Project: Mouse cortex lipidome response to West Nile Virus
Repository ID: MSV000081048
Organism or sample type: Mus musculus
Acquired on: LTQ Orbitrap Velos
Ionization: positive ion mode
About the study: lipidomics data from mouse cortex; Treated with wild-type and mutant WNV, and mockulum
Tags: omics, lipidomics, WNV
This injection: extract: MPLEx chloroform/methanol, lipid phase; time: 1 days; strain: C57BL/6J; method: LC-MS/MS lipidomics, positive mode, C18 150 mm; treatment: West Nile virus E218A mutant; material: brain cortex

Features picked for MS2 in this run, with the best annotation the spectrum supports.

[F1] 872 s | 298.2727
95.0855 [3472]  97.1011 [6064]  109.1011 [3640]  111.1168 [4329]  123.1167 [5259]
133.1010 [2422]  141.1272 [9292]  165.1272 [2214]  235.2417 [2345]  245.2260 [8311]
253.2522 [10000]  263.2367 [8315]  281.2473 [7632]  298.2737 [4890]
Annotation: The ion is C18H36NO2+. (p = 0.98).
Peaks: 298.2737 precursor | 281.2473 C18H33O2+ (NH3 lost) | 263.2367 C18H31O+ (H2O + NH3 lost) | 253.2522 C17H33O+ (CH3NO lost) | 245.2260 C18H29+ (2 H2O + NH3 lost) | 235.2417 C17H31+ (CH5NO2 lost) | 141.1272 C9H17O+ (C9H19NO lost) | 133.1010 C10H13+ (C8H23NO2 lost) | 123.1167 C9H15+ (C9H21NO2 lost) | 111.1168 C8H15+ (C10H21NO2 lost) | 109.1011 C8H13+ (C10H23NO2 lost) | 97.1011 C7H13+ | 95.0855 C7H11+

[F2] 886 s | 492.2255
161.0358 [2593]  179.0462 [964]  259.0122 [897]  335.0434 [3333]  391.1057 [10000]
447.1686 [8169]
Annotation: Unknown.

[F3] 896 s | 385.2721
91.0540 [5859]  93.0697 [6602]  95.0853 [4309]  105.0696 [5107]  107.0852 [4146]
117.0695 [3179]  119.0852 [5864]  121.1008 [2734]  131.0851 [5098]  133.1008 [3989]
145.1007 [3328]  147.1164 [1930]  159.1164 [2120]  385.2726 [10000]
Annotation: The ion is C25H37O3+. (p = 1.00).
Peaks: 385.2726 precursor | 159.1164 C12H15+ | 147.1164 C11H15+ | 145.1007 C11H13+ | 133.1008 C10H13+ | 131.0851 C10H11+ | 121.1008 C9H13+ | 119.0852 C9H11+ | 117.0695 C9H9+ | 107.0852 C8H11+ | 105.0696 C8H9+ | 95.0853 C7H11+ | 93.0697 C7H9+ | 91.0540 C7H7+

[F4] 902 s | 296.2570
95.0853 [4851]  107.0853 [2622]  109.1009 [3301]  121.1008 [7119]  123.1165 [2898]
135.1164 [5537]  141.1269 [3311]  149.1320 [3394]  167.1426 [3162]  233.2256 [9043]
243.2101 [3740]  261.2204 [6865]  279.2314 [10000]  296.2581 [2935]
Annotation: The ion is C18H34NO2+. (p = 1.00).
Peaks: 296.2581 precursor | 279.2314 C18H31O2+ (NH3 lost) | 261.2204 C18H29O+ (H2O + NH3 lost) | 243.2101 C18H27+ (2 H2O + NH3 lost) | 233.2256 C17H29+ (CH5NO2 lost) | 167.1426 C11H19O+ (C7H15NO lost) | 149.1320 C11H17+ (C7H17NO2 lost) | 141.1269 C9H17O+ (C9H17NO lost) | 135.1164 C10H15+ (C8H19NO2 lost) | 123.1165 C9H15+ (C9H19NO2 lost) | 121.1008 C9H13+ (C9H21NO2 lost) | 109.1009 C8H13+ (C10H21NO2 lost) | 107.0853 C8H11+ (C10H23NO2 lost) | 95.0853 C7H11+

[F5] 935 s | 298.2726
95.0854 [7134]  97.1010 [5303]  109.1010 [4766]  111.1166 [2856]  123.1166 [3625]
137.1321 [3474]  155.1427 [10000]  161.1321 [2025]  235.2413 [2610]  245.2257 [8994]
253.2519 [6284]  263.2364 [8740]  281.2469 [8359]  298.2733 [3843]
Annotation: The ion is C18H36NO2+. Likely class: Fatty Acyls. (p = 1.00).
Candidates for C18H35NO2 [M+H]+, with the chance of each: 0.13 CCCCCCCCCC(=O)CCCCCCCC(N)=O (in silico) | 0.03 10-oxooctadecanamide, CCCCCCCCC(=O)CCCCCCCCC(N)=O | 0.84 something else
Peaks: 298.2733 precursor | 281.2469 C18H33O2+ (NH3 lost) | 263.2364 C18H31O+ (H2O + NH3 lost) | 253.2519 C17H33O+ (CH3NO lost) | 245.2257 C18H29+ (2 H2O + NH3 lost) | 235.2413 C17H31+ (CH5NO2 lost) | 161.1321 C12H17+ (C6H19NO2 lost) | 155.1427 C10H19O+ (C8H17NO lost) | 137.1321 C10H17+ (C8H19NO2 lost) | 123.1166 C9H15+ (C9H21NO2 lost) | 111.1166 C8H15+ (C10H21NO2 lost) | 109.1010 C8H13+ (C10H23NO2 lost) | 97.1010 C7H13+ | 95.0854 C7H11+

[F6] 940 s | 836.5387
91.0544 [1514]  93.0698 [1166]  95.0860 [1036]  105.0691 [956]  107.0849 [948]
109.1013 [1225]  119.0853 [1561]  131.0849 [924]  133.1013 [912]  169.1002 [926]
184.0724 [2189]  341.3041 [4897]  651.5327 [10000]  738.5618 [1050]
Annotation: Fragments are those of a phosphatidylserine. Mass fits PS 40:6, C46H78NO10P, as [M+H]+.
Peaks: 341.3041 C21H41O3+ | 169.1002 C13H13+ | 133.1013 C10H13+ | 131.0849 C10H11+ | 119.0853 C9H11+ | 109.1013 C8H13+ | 107.0849 C8H11+ | 105.0691 C8H9+ | 95.0860 C7H11+ | 93.0698 C7H9+ | 91.0544 C7H7+

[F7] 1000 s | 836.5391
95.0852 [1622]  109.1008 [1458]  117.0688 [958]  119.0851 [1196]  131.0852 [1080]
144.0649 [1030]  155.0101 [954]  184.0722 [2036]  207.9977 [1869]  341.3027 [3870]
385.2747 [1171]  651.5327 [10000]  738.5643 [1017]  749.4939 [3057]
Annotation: Lipid: PS 40:6 (C46H78NO10P, [M+H]+).
Peaks: 738.5643 C46H76NO6+ (H3PO4 lost) | 385.2747 C25H37O3+ | 341.3027 C21H41O3+ | 155.0101 C3H8O5P+ | 144.0649 C6H10NO3+ | 131.0852 C10H11+ | 119.0851 C9H11+ | 117.0688 C9H9+ | 109.1008 C8H13+ | 95.0852 C7H11+

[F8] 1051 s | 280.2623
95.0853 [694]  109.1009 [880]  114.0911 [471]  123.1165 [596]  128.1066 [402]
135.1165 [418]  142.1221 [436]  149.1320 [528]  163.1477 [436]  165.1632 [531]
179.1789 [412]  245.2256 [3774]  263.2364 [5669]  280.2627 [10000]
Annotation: The ion is C18H34NO+. Likely class: Fatty Acyls. (p = 1.00).
Peaks: 280.2627 precursor | 263.2364 C18H31O+ (NH3 lost) | 245.2256 C18H29+ (H2O + NH3 lost) | 179.1789 C13H23+ (C5H11NO lost) | 165.1632 C12H21+ (C6H13NO lost) | 163.1477 C12H19+ (C6H15NO lost) | 149.1320 C11H17+ (C7H17NO lost) | 142.1221 C8H16NO+ (C10H18 lost) | 135.1165 C10H15+ (C8H19NO lost) | 128.1066 C7H14NO+ (C11H20 lost) | 123.1165 C9H15+ (C9H19NO lost) | 114.0911 C6H12NO+ (C12H22 lost) | 109.1009 C8H13+ (C10H21NO lost) | 95.0853 C7H11+ (C11H23NO lost)

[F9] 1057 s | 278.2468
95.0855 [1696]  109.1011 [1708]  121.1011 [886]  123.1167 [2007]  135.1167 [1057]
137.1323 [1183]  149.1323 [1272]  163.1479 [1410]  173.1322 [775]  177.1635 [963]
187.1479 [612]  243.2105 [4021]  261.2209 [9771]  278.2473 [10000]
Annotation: The ion is C18H32NO+. (p = 0.98).
Peaks: 278.2473 precursor | 261.2209 C18H29O+ (NH3 lost) | 243.2105 C18H27+ (H2O + NH3 lost) | 177.1635 C13H21+ (C5H11NO lost) | 163.1479 C12H19+ (C6H13NO lost) | 149.1323 C11H17+ (C7H15NO lost) | 137.1323 C10H17+ (C8H15NO lost) | 135.1167 C10H15+ (C8H17NO lost) | 123.1167 C9H15+ (C9H17NO lost) | 121.1011 C9H13+ (C9H19NO lost) | 109.1011 C8H13+ (C10H19NO lost) | 95.0855 C7H11+ (C11H21NO lost)

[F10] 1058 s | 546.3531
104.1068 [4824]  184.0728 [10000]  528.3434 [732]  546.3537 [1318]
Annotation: Lipid: LPC 20:3 (C28H52NO7P, [M+H]+).
Peaks: 546.3537 precursor | 528.3434 C28H51NO6P+ (H2O lost) | 184.0728 C5H15NO4P+ | 104.1068 C5H14NO+

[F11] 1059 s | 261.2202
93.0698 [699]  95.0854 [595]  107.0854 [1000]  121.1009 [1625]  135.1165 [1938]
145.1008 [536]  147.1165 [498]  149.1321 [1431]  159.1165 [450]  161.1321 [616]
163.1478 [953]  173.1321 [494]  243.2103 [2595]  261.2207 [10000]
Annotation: The ion is C18H29O+. Likely class: Fatty Acyls. (p = 1.00).
Peaks: 261.2207 precursor | 243.2103 C18H27+ (H2O lost) | 173.1321 C13H17+ (C5H12O lost) | 163.1478 C12H19+ (C6H10O lost) | 161.1321 C12H17+ (C6H12O lost) | 159.1165 C12H15+ (C6H14O lost) | 149.1321 C11H17+ (C7H12O lost) | 147.1165 C11H15+ (C7H14O lost) | 145.1008 C11H13+ (C7H16O lost) | 135.1165 C10H15+ (C8H14O lost) | 121.1009 C9H13+ (C9H16O lost) | 107.0854 C8H11+ (C10H18O lost) | 95.0854 C7H11+ (C11H18O lost) | 93.0698 C7H9+ (C11H20O lost)

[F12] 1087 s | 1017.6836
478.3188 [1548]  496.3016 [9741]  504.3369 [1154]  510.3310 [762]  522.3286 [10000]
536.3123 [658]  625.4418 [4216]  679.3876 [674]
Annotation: Not annotated.

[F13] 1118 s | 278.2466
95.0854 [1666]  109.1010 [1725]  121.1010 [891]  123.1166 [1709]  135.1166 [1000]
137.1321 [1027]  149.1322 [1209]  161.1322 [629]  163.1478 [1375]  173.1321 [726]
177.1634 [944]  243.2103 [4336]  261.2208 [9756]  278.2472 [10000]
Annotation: The ion is C18H32NO+. (p = 0.98).
Peaks: 278.2472 precursor | 261.2208 C18H29O+ (NH3 lost) | 243.2103 C18H27+ (H2O + NH3 lost) | 177.1634 C13H21+ (C5H11NO lost) | 163.1478 C12H19+ (C6H13NO lost) | 161.1322 C12H17+ (C6H15NO lost) | 149.1322 C11H17+ (C7H15NO lost) | 137.1321 C10H17+ (C8H15NO lost) | 135.1166 C10H15+ (C8H17NO lost) | 123.1166 C9H15+ (C9H17NO lost) | 121.1010 C9H13+ (C9H19NO lost) | 109.1010 C8H13+ (C10H19NO lost) | 95.0854 C7H11+ (C11H21NO lost)

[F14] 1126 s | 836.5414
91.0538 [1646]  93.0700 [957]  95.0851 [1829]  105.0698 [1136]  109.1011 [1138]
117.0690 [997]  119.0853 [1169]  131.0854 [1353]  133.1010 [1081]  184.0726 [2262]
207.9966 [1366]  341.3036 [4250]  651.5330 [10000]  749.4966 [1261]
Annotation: [M+H]+ of PS 40:6, C46H78NO10P (rule-based lipid annotation).
Peaks: 341.3036 C21H41O3+ | 133.1010 C10H13+ | 131.0854 C10H11+ | 119.0853 C9H11+ | 117.0690 C9H9+ | 109.1011 C8H13+ | 105.0698 C8H9+ | 95.0851 C7H11+ | 93.0700 C7H9+ | 91.0538 C7H7+

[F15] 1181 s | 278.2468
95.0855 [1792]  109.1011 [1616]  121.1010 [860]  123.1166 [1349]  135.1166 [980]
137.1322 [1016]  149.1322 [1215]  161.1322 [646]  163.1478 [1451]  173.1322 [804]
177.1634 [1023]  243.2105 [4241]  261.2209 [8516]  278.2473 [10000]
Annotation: The ion is C18H32NO+. (p = 0.98).
Peaks: 278.2473 precursor | 261.2209 C18H29O+ (NH3 lost) | 243.2105 C18H27+ (H2O + NH3 lost) | 177.1634 C13H21+ (C5H11NO lost) | 163.1478 C12H19+ (C6H13NO lost) | 161.1322 C12H17+ (C6H15NO lost) | 149.1322 C11H17+ (C7H15NO lost) | 137.1322 C10H17+ (C8H15NO lost) | 135.1166 C10H15+ (C8H17NO lost) | 123.1166 C9H15+ (C9H17NO lost) | 121.1010 C9H13+ (C9H19NO lost) | 109.1011 C8H13+ (C10H19NO lost) | 95.0855 C7H11+ (C11H21NO lost)

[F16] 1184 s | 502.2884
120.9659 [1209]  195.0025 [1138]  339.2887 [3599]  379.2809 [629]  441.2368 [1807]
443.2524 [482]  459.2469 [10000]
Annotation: C23H46NO7P, seen as [M+Na]+: LPE 18:1.
Peaks: 459.2469 C21H41NaO7P+ (C2H5N lost) | 441.2368 C21H39NaO6P+ (C2H7NO lost) | 379.2809 C21H40NaO4+ (C2H6NO3P lost) | 339.2887 C21H39O3+ (C2H7NNaO4P lost) | 195.0025 C3H9NaO6P+

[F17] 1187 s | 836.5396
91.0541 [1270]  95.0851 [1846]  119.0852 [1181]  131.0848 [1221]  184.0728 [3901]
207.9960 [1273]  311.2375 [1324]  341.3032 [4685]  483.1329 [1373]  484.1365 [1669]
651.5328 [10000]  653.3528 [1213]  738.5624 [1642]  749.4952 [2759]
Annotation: Lipid: PS 40:6 (C46H78NO10P, [M+H]+).
Peaks: 484.1365 C21H27NO10P+ | 341.3032 C21H41O3+ | 311.2375 C22H31O+ | 131.0848 C10H11+ | 119.0852 C9H11+ | 95.0851 C7H11+ | 91.0541 C7H7+

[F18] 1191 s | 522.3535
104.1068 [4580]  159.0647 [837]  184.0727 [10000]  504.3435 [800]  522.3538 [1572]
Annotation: LPC 18:1, C26H52NO7P, [M+H]+; lysophosphatidylcholine by its class-specific fragments. Double-bond position and branching are not determined.
Peaks: 522.3538 precursor | 504.3435 C26H51NO6P+ (H2O lost) | 184.0727 C5H15NO4P+ | 159.0647 C7H11O4+ | 104.1068 C5H14NO+

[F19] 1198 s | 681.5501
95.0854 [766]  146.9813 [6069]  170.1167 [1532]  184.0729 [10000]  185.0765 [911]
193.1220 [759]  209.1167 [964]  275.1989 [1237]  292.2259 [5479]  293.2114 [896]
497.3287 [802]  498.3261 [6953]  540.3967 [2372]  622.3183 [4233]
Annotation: Not annotated.

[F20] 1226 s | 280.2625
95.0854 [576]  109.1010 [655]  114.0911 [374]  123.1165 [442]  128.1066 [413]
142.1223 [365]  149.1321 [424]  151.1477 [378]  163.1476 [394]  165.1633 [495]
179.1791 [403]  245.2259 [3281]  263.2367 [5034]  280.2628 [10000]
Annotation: The ion is C18H34NO+. (p = 1.00).
Peaks: 280.2628 precursor | 263.2367 C18H31O+ (NH3 lost) | 245.2259 C18H29+ (H2O + NH3 lost) | 179.1791 C13H23+ (C5H11NO lost) | 165.1633 C12H21+ (C6H13NO lost) | 163.1476 C12H19+ (C6H15NO lost) | 151.1477 C11H19+ (C7H15NO lost) | 149.1321 C11H17+ (C7H17NO lost) | 142.1223 C8H16NO+ (C10H18 lost) | 128.1066 C7H14NO+ (C11H20 lost) | 123.1165 C9H15+ (C9H19NO lost) | 114.0911 C6H12NO+ (C12H22 lost) | 109.1010 C8H13+ (C10H21NO lost) | 95.0854 C7H11+ (C11H23NO lost)

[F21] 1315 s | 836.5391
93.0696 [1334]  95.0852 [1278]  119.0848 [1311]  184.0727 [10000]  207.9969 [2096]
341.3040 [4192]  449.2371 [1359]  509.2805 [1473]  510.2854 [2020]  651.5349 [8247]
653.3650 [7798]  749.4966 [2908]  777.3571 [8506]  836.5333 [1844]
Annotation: Lipid: PS 40:6 (C46H78NO10P, [M+H]+).
Peaks: 836.5333 precursor | 653.3650 C34H56NO9P+• | 651.5349 C43H71O4+ (C3H8NO6P lost) | 341.3040 C21H41O3+ | 119.0848 C9H11+ | 95.0852 C7H11+ | 93.0696 C7H9+

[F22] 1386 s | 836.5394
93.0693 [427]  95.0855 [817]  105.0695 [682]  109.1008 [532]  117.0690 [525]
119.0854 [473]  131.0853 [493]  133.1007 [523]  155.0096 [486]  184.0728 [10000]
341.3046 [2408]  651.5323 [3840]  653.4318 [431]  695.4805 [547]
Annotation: [M+H]+ of PS 40:6, C46H78NO10P (rule-based lipid annotation).
Peaks: 341.3046 C21H41O3+ | 155.0096 C3H8O5P+ | 133.1007 C10H13+ | 131.0853 C10H11+ | 119.0854 C9H11+ | 117.0690 C9H9+ | 109.1008 C8H13+ | 105.0695 C8H9+ | 95.0855 C7H11+ | 93.0693 C7H9+

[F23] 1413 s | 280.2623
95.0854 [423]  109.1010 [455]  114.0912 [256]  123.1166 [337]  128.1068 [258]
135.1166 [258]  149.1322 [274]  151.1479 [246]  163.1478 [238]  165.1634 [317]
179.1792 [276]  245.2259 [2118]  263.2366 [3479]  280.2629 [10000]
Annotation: The ion is C18H34NO+. (p = 1.00).
Peaks: 280.2629 precursor | 263.2366 C18H31O+ (NH3 lost) | 245.2259 C18H29+ (H2O + NH3 lost) | 179.1792 C13H23+ (C5H11NO lost) | 165.1634 C12H21+ (C6H13NO lost) | 163.1478 C12H19+ (C6H15NO lost) | 151.1479 C11H19+ (C7H15NO lost) | 149.1322 C11H17+ (C7H17NO lost) | 135.1166 C10H15+ (C8H19NO lost) | 128.1068 C7H14NO+ (C11H20 lost) | 123.1166 C9H15+ (C9H19NO lost) | 114.0912 C6H12NO+ (C12H22 lost) | 109.1010 C8H13+ (C10H21NO lost) | 95.0854 C7H11+ (C11H23NO lost)

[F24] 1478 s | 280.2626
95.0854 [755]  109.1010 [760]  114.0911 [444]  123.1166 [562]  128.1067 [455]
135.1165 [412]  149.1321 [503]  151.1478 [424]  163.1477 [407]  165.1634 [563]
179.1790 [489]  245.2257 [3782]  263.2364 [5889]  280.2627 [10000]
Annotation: The ion is C18H34NO+. Likely class: Fatty Acyls. (p = 1.00).
Peaks: 280.2627 precursor | 263.2364 C18H31O+ (NH3 lost) | 245.2257 C18H29+ (H2O + NH3 lost) | 179.1790 C13H23+ (C5H11NO lost) | 165.1634 C12H21+ (C6H13NO lost) | 163.1477 C12H19+ (C6H15NO lost) | 151.1478 C11H19+ (C7H15NO lost) | 149.1321 C11H17+ (C7H17NO lost) | 135.1165 C10H15+ (C8H19NO lost) | 128.1067 C7H14NO+ (C11H20 lost) | 123.1166 C9H15+ (C9H19NO lost) | 114.0911 C6H12NO+ (C12H22 lost) | 109.1010 C8H13+ (C10H21NO lost) | 95.0854 C7H11+ (C11H23NO lost)

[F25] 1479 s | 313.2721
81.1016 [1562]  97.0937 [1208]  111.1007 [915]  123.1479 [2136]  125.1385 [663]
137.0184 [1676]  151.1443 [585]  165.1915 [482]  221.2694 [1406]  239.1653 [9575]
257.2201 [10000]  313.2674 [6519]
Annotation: Unassigned.

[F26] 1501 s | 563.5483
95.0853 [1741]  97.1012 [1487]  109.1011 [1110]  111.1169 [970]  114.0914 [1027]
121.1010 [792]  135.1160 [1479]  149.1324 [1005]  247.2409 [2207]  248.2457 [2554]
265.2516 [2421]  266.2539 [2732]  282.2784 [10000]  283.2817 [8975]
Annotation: The ion is C36H71N2O2+. (p = 1.00).
Peaks: 282.2784 C18H36NO+ | 265.2516 C18H33O+ | 247.2409 C18H31+ | 149.1324 C11H17+ | 135.1160 C10H15+ | 121.1010 C9H13+ | 114.0914 C6H12NO+ | 111.1169 C8H15+ | 109.1011 C8H13+ | 97.1012 C7H13+ | 95.0853 C7H11+

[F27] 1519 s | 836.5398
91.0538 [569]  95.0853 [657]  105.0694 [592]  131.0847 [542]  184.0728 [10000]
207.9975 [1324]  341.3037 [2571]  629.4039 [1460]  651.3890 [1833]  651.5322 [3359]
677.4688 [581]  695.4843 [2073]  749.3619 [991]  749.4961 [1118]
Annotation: Lipid: PS 40:6 (C46H78NO10P, [M+H]+).
Peaks: 677.4688 C43H66O4P+ (C3H13NO6 lost) | 651.3890 C35H58NO8P+• | 341.3037 C21H41O3+ | 131.0847 C10H11+ | 105.0694 C8H9+ | 95.0853 C7H11+ | 91.0538 C7H7+

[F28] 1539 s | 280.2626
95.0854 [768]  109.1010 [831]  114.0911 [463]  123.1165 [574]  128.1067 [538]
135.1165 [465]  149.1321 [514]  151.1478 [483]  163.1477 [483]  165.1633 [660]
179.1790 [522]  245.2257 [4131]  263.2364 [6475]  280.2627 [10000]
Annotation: The ion is C18H34NO+. Likely class: Fatty Acyls. (p = 1.00).
Peaks: 280.2627 precursor | 263.2364 C18H31O+ (NH3 lost) | 245.2257 C18H29+ (H2O + NH3 lost) | 179.1790 C13H23+ (C5H11NO lost) | 165.1633 C12H21+ (C6H13NO lost) | 163.1477 C12H19+ (C6H15NO lost) | 151.1478 C11H19+ (C7H15NO lost) | 149.1321 C11H17+ (C7H17NO lost) | 135.1165 C10H15+ (C8H19NO lost) | 128.1067 C7H14NO+ (C11H20 lost) | 123.1165 C9H15+ (C9H19NO lost) | 114.0911 C6H12NO+ (C12H22 lost) | 109.1010 C8H13+ (C10H21NO lost) | 95.0854 C7H11+ (C11H23NO lost)

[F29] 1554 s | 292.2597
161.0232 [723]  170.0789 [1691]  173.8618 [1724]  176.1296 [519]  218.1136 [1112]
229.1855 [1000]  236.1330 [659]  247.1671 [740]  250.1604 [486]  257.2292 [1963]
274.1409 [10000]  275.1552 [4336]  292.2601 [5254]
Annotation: No confident match or formula.

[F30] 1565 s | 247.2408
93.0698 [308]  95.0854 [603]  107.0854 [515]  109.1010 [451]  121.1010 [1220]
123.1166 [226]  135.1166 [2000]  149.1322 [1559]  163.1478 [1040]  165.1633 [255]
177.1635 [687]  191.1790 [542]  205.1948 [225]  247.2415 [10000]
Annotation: The ion is C18H31+. (p = 1.00).
Peaks: 247.2415 precursor | 205.1948 C15H25+ (C3H6 lost) | 191.1790 C14H23+ (C4H8 lost) | 177.1635 C13H21+ (C5H10 lost) | 165.1633 C12H21+ (C6H10 lost) | 163.1478 C12H19+ (C6H12 lost) | 149.1322 C11H17+ (C7H14 lost) | 135.1166 C10H15+ (C8H16 lost) | 123.1166 C9H15+ (C9H16 lost) | 121.1010 C9H13+ (C9H18 lost) | 109.1010 C8H13+ (C10H18 lost) | 107.0854 C8H11+ (C10H20 lost) | 95.0854 C7H11+ (C11H20 lost) | 93.0698 C7H9+ (C11H22 lost)

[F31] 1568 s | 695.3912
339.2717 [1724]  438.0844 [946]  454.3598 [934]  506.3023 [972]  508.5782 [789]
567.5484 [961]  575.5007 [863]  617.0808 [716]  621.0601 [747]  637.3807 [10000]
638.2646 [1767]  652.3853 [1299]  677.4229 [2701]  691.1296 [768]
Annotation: Unassigned.

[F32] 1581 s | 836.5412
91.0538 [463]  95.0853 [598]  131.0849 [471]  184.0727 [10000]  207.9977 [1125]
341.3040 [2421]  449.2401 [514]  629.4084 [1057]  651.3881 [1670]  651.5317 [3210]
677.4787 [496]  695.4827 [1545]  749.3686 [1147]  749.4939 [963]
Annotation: [M+H]+ of PS 40:6, C46H78NO10P (rule-based lipid annotation).
Peaks: 695.4827 C36H72O10P+ (C10H7N lost) | 677.4787 C43H65O6+ (C3H14NO4P lost) | 651.3881 C35H58NO8P+• | 341.3040 C21H41O3+ | 131.0849 C10H11+ | 95.0853 C7H11+ | 91.0538 C7H7+

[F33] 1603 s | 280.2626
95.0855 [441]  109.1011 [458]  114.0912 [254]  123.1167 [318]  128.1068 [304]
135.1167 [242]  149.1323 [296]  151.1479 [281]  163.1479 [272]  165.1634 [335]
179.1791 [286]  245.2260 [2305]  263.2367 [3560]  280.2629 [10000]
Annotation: The ion is C18H34NO+. (p = 1.00).
Peaks: 280.2629 precursor | 263.2367 C18H31O+ (NH3 lost) | 245.2260 C18H29+ (H2O + NH3 lost) | 179.1791 C13H23+ (C5H11NO lost) | 165.1634 C12H21+ (C6H13NO lost) | 163.1479 C12H19+ (C6H15NO lost) | 151.1479 C11H19+ (C7H15NO lost) | 149.1323 C11H17+ (C7H17NO lost) | 135.1167 C10H15+ (C8H19NO lost) | 128.1068 C7H14NO+ (C11H20 lost) | 123.1167 C9H15+ (C9H19NO lost) | 114.0912 C6H12NO+ (C12H22 lost) | 109.1011 C8H13+ (C10H21NO lost) | 95.0855 C7H11+ (C11H23NO lost)
